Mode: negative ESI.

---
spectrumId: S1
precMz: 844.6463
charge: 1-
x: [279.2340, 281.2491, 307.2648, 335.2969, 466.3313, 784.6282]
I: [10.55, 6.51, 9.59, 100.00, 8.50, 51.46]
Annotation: Composition C47H91NO9P-; not identified further. (p = 0.99). Elutes at 12.6 min. Collision energy 25.
Annotated peaks: m/z 279.2340 C18H31O2-; m/z 281.2491 C18H33O2-; m/z 307.2648 C20H35O2-; m/z 335.2969 C22H39O2-; m/z 466.3313 C23H49NO6P-

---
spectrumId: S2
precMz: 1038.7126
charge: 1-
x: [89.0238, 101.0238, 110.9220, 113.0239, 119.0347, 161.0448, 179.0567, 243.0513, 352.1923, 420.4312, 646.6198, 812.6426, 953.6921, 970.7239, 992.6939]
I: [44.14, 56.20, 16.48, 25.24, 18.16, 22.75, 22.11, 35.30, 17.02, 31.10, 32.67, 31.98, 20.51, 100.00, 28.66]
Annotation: Composition C55H101NNaO15-; not identified further. This ion alone may not settle the call. (p = 0.96). Elutes at 12.7 min. Collision energy 25.
Annotated peaks: m/z 89.0238 C3H5O3-; m/z 101.0238 C4H5O3-; m/z 113.0239 C5H5O3-; m/z 119.0347 C4H7O4-; m/z 179.0567 C6H11O6-; m/z 243.0513 C10H11O7-; m/z 352.1923 C22H26NO3-; m/z 812.6426 C48H87NNaO7-; m/z 953.6921 C52H98NaO13-; m/z 970.7239 C54H100NO13-

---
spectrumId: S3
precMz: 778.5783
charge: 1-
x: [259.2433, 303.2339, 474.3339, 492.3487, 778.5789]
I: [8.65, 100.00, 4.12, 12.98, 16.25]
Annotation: Composition C45H81NO7P-; not identified further. (p = 1.00). Elutes at 12.7 min. Collision energy 25.
Annotated peaks: m/z 259.2433 C19H31-; m/z 303.2339 C20H31O2-; m/z 492.3487 C25H51NO6P-; m/z 778.5789 C45H81NO7P- precursor

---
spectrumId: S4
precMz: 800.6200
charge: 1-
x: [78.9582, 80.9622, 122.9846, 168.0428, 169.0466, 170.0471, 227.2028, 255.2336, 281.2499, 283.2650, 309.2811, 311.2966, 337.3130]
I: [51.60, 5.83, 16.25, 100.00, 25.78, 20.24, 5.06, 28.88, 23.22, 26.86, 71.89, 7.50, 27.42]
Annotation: [M-H]- of PE 40:1, C45H88NO8P. (p = 0.94). Elutes at 12.7 min. Collision energy 25.
Annotated peaks: m/z 168.0428 C4H11NO4P-; m/z 227.2028 C14H27O2-; m/z 255.2336 C16H31O2-; m/z 281.2499 C18H33O2-; m/z 283.2650 C18H35O2-; m/z 309.2811 C20H37O2-; m/z 311.2966 C20H39O2-; m/z 337.3130 C22H41O2-

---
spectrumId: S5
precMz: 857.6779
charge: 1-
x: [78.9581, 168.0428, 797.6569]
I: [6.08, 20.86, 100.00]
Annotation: [M+HCOO]- of SM 42:2;O2, C47H93N2O6P. (p = 1.00). Elutes at 12.7 min. Collision energy 25.
Annotated peaks: m/z 168.0428 C4H11NO4P-; m/z 797.6569 C46H90N2O6P-

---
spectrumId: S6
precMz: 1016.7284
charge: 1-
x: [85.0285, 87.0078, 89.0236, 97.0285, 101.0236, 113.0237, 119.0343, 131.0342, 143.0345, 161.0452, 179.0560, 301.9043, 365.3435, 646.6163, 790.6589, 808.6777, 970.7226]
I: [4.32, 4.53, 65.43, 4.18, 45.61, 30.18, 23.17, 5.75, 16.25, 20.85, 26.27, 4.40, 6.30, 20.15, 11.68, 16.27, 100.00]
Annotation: Composition C55H102NO15-; not identified further. (p = 0.98). Elutes at 12.7 min. Collision energy 25.
Annotated peaks: m/z 119.0343 C4H7O4-; m/z 143.0345 C6H7O4-; m/z 161.0452 C6H9O5-; m/z 179.0560 C6H11O6-; m/z 365.3435 C24H45O2-; m/z 646.6163 C42H80NO3-; m/z 790.6589 C48H88NO7-; m/z 970.7226 C54H100NO13-

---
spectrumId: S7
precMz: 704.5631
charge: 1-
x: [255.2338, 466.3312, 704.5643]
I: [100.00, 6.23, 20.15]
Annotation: Composition C39H79NO7P-; not identified further. Class: Glycerophospholipids. (p = 0.98). Elutes at 12.7 min. Collision energy 25.
Annotated peaks: m/z 255.2338 C16H31O2-; m/z 466.3312 C23H49NO6P-; m/z 704.5643 C39H79NO7P- precursor

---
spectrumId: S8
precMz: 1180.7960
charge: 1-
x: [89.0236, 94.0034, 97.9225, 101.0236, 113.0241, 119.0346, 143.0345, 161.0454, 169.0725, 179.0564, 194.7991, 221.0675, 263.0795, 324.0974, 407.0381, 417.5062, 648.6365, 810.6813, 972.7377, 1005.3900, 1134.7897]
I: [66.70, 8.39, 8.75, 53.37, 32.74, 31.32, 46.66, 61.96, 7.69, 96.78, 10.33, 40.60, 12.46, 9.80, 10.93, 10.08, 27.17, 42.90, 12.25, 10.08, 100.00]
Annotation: Composition C61H114NO20-; not identified further. Class: Sphingolipids. (p = 0.98). Elutes at 12.7 min. Collision energy 25.
Annotated peaks: m/z 113.0241 C5H5O3-; m/z 119.0346 C4H7O4-; m/z 143.0345 C6H7O4-; m/z 161.0454 C6H9O5-; m/z 169.0725 C5H13O6-; m/z 179.0564 C6H11O6-; m/z 221.0675 C8H13O7-; m/z 972.7377 C54H102NO13-; m/z 1134.7897 C60H112NO18-

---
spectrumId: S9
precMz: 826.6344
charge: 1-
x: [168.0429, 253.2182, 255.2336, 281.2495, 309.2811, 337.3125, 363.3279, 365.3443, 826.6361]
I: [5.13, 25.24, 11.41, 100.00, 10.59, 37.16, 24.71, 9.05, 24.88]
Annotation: Composition C47H89NO8P-; not identified further. (p = 1.00). Elutes at 12.8 min. Collision energy 25.
Annotated peaks: m/z 168.0429 C4H11NO4P-; m/z 253.2182 C16H29O2-; m/z 255.2336 C16H31O2-; m/z 281.2495 C18H33O2-; m/z 309.2811 C20H37O2-; m/z 337.3125 C22H41O2-; m/z 363.3279 C24H43O2-; m/z 365.3443 C24H45O2-; m/z 826.6361 C47H89NO8P- precursor

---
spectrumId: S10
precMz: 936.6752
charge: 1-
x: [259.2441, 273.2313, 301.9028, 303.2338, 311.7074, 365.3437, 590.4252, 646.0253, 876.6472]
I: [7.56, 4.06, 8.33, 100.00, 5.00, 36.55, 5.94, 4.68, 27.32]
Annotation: Fragments are those of a phosphatidylcholine. Mass fits PC 20:4_24:1, C52H94NO8P, as [M+HCOO]-. Elutes at 12.8 min. Collision energy 25.
Annotated peaks: m/z 259.2441 C19H31-; m/z 303.2338 C20H31O2-; m/z 365.3437 C24H45O2-

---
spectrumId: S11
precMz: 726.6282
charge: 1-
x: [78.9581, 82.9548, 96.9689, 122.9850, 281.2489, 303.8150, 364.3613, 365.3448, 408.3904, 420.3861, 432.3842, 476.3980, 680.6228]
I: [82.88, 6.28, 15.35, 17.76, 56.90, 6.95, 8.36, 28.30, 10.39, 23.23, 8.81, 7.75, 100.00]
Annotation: Composition C43H84NO7-; not identified further. Class: Sphingolipids. (p = 0.97). Elutes at 12.8 min. Collision energy 25.
Annotated peaks: m/z 281.2489 C18H33O2-; m/z 420.3861 C27H50NO2-; m/z 476.3980 C26H54NO6-; m/z 680.6228 C42H82NO5-

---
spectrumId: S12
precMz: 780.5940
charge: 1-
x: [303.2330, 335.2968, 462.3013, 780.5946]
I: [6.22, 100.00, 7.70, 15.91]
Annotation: Ion C45H83NO7P-, likely [M-H]- of C45H84NO7P; structure open. (p = 1.00). Elutes at 12.8 min. Collision energy 25.
Annotated peaks: m/z 303.2330 C20H31O2-; m/z 335.2968 C22H39O2-; m/z 462.3013 C23H45NO6P-; m/z 780.5946 C45H83NO7P- precursor

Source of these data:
Species: Homo sapiens
Mass spectrometer: ABI Sciex 6600 TripleTOF
Preparation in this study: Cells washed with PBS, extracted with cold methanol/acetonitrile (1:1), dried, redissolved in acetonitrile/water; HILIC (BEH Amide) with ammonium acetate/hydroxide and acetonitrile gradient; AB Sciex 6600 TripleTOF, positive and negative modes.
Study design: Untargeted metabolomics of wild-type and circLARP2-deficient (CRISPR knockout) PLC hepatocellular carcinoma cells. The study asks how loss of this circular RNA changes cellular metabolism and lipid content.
Genotype: wild type
Material: Cultured cells
Strain: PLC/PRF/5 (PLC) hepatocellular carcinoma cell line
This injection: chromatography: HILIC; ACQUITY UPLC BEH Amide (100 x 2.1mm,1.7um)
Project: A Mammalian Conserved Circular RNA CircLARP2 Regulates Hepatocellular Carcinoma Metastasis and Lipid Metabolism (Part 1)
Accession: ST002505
